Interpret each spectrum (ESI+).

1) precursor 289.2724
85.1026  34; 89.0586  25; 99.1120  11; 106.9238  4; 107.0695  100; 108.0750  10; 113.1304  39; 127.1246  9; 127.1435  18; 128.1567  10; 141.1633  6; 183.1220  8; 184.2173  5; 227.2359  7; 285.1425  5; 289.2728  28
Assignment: C17H37O3+; most likely C17H36O3 as [M+H]+. No structure assigned. Retention time: 6.7 min.
Peak assignments: 289.2728: C17H37O3+ (precursor) | 227.2359: C15H31O+ | 141.1633: C10H21+ | 107.0695: C4H11O3+ | 85.1026: C6H13+
Ranked candidates for C17H36O3 [M+H]+: 2-(2-tridecoxyethoxy)ethanol, CCCCCCCCCCCCCOCCOCCO 0.39 | 2-[2-(11-methyldodecoxy)ethoxy]ethanol, CC(C)CCCCCCCCCCOCCOCCO 0.04 | none of these 0.57

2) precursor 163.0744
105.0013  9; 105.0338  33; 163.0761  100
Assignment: The ion is C10H11O2+. Retention time: 4.7 min.
Peak assignments: 163.0761: C10H11O2+ (precursor) | 105.0338: C7H5O+
Ranked candidates: Benzoylacetone, CC(=O)CC(=O)c1ccccc1 as [M+H]+ 0.16 | Allyl benzoate, C=CCOC(=O)c1ccccc1 as [M+H]+ 0.16 | 3-hydroxypropyl benzoate, O=C(OCCCO)c1ccccc1 as [M+H-H2O]+ 0.05 | none of these 0.63

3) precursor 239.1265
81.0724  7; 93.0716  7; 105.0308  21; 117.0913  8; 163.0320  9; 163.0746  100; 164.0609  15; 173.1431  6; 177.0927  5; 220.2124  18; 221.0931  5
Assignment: C13H19O4+; most likely C13H18O4 as [M+H]+. No structure assigned. Likely class: Benzene and substituted derivatives. Retention time: 5.9 min.
Peak assignments: 177.0927: C11H13O2+ | 163.0746: C10H11O2+ | 117.0913: C6H13O2+ | 93.0716: C7H9+

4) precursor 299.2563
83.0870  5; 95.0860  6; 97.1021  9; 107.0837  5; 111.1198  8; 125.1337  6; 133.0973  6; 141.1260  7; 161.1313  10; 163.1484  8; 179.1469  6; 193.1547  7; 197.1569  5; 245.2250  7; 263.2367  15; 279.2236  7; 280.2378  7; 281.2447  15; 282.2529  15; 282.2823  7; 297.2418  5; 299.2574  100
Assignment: The ion is C18H35O3+. Retention time: 5.6 min.
Peak assignments: 299.2574: C18H35O3+ (precursor) | 281.2447: C18H33O2+ | 263.2367: C18H31O+ | 245.2250: C18H29+ | 163.1484: C12H19+ | 161.1313: C12H17+ | 141.1260: C9H17O+ | 125.1337: C9H17+ | 97.1021: C7H13+ | 95.0860: C7H11+ | 83.0870: C6H11+

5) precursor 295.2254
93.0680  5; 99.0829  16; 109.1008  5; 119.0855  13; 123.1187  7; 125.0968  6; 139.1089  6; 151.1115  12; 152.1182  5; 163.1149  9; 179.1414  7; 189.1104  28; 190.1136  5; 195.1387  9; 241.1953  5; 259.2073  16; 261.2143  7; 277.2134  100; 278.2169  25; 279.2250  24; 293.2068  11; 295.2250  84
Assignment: The ion is C18H31O3+. Retention time: 5.3 min.
Peak assignments: 295.2250: C18H31O3+ (precursor) | 277.2134: C18H29O2+ | 259.2073: C18H27O+ | 241.1953: C18H25+ | 195.1387: C12H19O2+ | 179.1414: C12H19O+ | 151.1115: C10H15O+ | 125.0968: C8H13O+ | 119.0855: C9H11+ | 109.1008: C8H13+

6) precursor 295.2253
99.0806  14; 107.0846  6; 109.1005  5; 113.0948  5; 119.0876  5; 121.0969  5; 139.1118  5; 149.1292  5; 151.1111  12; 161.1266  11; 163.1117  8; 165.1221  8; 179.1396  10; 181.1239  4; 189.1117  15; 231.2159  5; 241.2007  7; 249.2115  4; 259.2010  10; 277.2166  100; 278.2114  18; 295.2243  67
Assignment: C18H31O3+; most likely C18H30O3 as [M+H]+. No structure assigned. Likely class: Fatty Acyls. Retention time: 4.2 min.
Peak assignments: 295.2243: C18H31O3+ (precursor) | 277.2166: C18H29O2+ | 181.1239: C11H17O2+ | 163.1117: C11H15O+ | 151.1111: C10H15O+ | 139.1118: C9H15O+ | 113.0948: C7H13O+ | 109.1005: C8H13+ | 107.0846: C8H11+ | 99.0806: C6H11O+

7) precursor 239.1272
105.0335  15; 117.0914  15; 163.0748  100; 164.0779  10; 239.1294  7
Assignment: C13H19O4+; most likely C13H18O4 as [M+H]+. No structure assigned. Likely class: Benzene and substituted derivatives. Retention time: 4.1 min.
Peak assignments: 239.1294: C13H19O4+ (precursor) | 163.0748: C10H11O2+ | 117.0914: C6H13O2+ | 105.0335: C7H5O+
Ranked candidates for C13H18O4 [M+H]+: 1-(2-hydroxypropoxy)propan-2-yl benzoate, CC(O)COCC(C)OC(=O)c1ccccc1 0.30 | 3-(3-hydroxypropoxy)propyl benzoate, O=C(OCCCOCCCO)c1ccccc1 0.12 | 2-(2-hydroxypropoxy)propyl benzoate, CC(O)COC(C)COC(=O)c1ccccc1 0.06 | 1-(1-hydroxypropan-2-yloxy)propan-2-yl benzoate, CC(CO)OCC(C)OC(=O)c1ccccc1 0.06 | 2-(1-hydroxypropan-2-yloxy)propyl benzoate, CC(CO)OC(C)COC(=O)c1ccccc1 0.03 | none of these 0.43

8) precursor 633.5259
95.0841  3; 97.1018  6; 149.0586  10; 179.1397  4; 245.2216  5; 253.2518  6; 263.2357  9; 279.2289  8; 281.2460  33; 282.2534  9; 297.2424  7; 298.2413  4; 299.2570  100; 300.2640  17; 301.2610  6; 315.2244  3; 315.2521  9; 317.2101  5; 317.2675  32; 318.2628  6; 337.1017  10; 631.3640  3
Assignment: The ion is C36H73O8+. Likely class: Fatty Acyls. Retention time: 5.6 min.
Peak assignments: 317.2675: C18H37O4+ | 317.2101: C20H29O3+ | 315.2521: C18H35O4+ | 299.2570: C18H35O3+ | 297.2424: C18H33O3+ | 281.2460: C18H33O2+ | 279.2289: C18H31O2+ | 263.2357: C18H31O+ | 253.2518: C17H33O+ | 149.0586: C9H9O2+ | 97.1018: C7H13+

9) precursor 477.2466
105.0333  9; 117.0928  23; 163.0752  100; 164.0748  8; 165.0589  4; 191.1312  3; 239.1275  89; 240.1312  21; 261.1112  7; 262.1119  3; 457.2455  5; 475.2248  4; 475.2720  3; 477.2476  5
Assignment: The ion is C26H37O8+. Likely class: Benzene and substituted derivatives. Retention time: 4.1 min.
Peak assignments: 477.2476: C26H37O8+ (precursor) | 261.1112: C15H17O4+ | 239.1275: C13H19O4+ | 163.0752: C10H11O2+ | 117.0928: C6H13O2+ | 105.0333: C7H5O+

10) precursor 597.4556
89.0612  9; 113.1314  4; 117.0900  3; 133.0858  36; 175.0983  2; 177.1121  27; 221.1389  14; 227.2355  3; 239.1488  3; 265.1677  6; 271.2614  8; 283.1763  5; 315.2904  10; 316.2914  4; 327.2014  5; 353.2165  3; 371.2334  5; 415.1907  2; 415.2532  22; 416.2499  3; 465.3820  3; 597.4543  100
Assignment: C31H65O10+; most likely C31H64O10 as [M+H]+. No structure assigned. Likely class: Organooxygen compounds. Retention time: 6.5 min.
Peak assignments: 597.4543: C31H65O10+ (precursor) | 465.3820: C25H53O7+ | 415.2532: C18H39O10+ | 353.2165: C16H33O8+ | 327.2014: C14H31O8+ | 315.2904: C19H39O3+ | 283.1763: C12H27O7+ | 271.2614: C17H35O2+ | 265.1677: C12H25O6+ | 239.1488: C10H23O6+ | 227.2355: C15H31O+ | 221.1389: C10H21O5+ | 177.1121: C8H17O4+ | 175.0983: C8H15O4+ | 133.0858: C6H13O3+ | 117.0900: C6H13O2+ | 113.1314: C8H17+ | 89.0612: C4H9O2+
Ranked candidates for C31H64O10 [M+H]+: CCCCCCCCCCCCCOCCOCCOCCOCCOCCOCCOCCOCCOCCO 0.16 | CC(C)CCCCCCCCCCOCCOCCOCCOCCOCCOCCOCCOCCOCCO 0.05 | none of these 0.79

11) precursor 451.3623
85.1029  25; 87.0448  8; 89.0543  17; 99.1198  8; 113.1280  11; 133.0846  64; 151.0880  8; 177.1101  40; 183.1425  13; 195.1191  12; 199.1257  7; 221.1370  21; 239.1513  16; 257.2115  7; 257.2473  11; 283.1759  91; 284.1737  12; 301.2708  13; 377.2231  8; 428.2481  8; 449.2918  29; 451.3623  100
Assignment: C24H51O7+; most likely C24H50O7 as [M+H]+. No structure assigned. Likely class: Organooxygen compounds. Retention time: 6.4 min.
Peak assignments: 451.3623: C24H51O7+ (precursor) | 301.2708: C18H37O3+ | 283.1759: C12H27O7+ | 257.2473: C16H33O2+ | 239.1513: C10H23O6+ | 87.0448: C4H7O2+ | 85.1029: C6H13+
Ranked candidates for C24H50O7 [M+H]+: Hexaethylene glycol monododecyl ether, CCCCCCCCCCCCOCCOCCOCCOCCOCCOCCO 0.38 | CCCCCCCCOCCOCCOCCOCCOCCOCCCCCCO 0.06 | CCCCCCCCCCCCC(O)COCCOCCOCCOCCOCCO 0.05 | CCCCCCCC(CCCC)OCCOCCOCCOCCOCCOCCO 0.04 | CCCCCCCCOCCOCCOCCOCCOCCOCCOCCCC 0.03 | none of these 0.44

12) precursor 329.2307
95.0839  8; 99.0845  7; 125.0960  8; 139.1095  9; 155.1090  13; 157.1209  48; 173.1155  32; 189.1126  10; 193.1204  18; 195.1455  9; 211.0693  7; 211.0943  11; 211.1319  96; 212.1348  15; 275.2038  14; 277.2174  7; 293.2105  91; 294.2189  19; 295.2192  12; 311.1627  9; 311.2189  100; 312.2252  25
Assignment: C18H33O5+; most likely C18H32O5 as [M+H]+. No structure assigned. Retention time: 4.4 min.
Peak assignments: 311.2189: C18H31O4+ | 293.2105: C18H29O3+ | 275.2038: C18H27O2+ | 211.1319: C12H19O3+ | 189.1126: C9H17O4+ | 173.1155: C9H17O3+ | 157.1209: C9H17O2+ | 125.0960: C8H13O+ | 95.0839: C7H11+

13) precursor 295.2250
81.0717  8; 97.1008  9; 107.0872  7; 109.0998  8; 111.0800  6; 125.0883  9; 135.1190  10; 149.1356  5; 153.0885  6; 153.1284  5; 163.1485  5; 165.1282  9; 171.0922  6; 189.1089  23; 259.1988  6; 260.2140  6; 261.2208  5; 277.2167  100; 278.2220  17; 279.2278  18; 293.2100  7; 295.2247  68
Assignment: The ion is C18H31O3+. Retention time: 5.3 min.
Peak assignments: 295.2247: C18H31O3+ (precursor) | 277.2167: C18H29O2+ | 165.1282: C11H17O+ | 163.1485: C12H19+ | 153.1284: C10H17O+ | 111.0800: C7H11O+ | 109.0998: C8H13+ | 107.0872: C8H11+ | 97.1008: C7H13+ | 81.0717: C6H9+

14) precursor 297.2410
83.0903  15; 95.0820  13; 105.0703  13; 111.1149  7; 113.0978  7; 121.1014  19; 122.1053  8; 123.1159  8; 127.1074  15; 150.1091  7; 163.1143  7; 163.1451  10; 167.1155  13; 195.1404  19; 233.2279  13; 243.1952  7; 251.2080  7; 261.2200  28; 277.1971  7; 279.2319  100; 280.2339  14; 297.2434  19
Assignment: The ion is C18H33O3+. Retention time: 4.9 min.
Peak assignments: 297.2434: C18H33O3+ (precursor) | 279.2319: C18H31O2+ | 261.2200: C18H29O+ | 243.1952: C14H27O3+ | 233.2279: C17H29+ | 123.1159: C9H15+ | 121.1014: C9H13+ | 113.0978: C7H13O+ | 105.0703: C8H9+

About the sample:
Organism or sample type: Homo sapiens
Mass spectrometer: maXis
Extract: 80% methanol
Method: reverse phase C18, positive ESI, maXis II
Clinical group: deceased
Material: skin swab
Treatment: decomposition of donor body outdoors
Dataset: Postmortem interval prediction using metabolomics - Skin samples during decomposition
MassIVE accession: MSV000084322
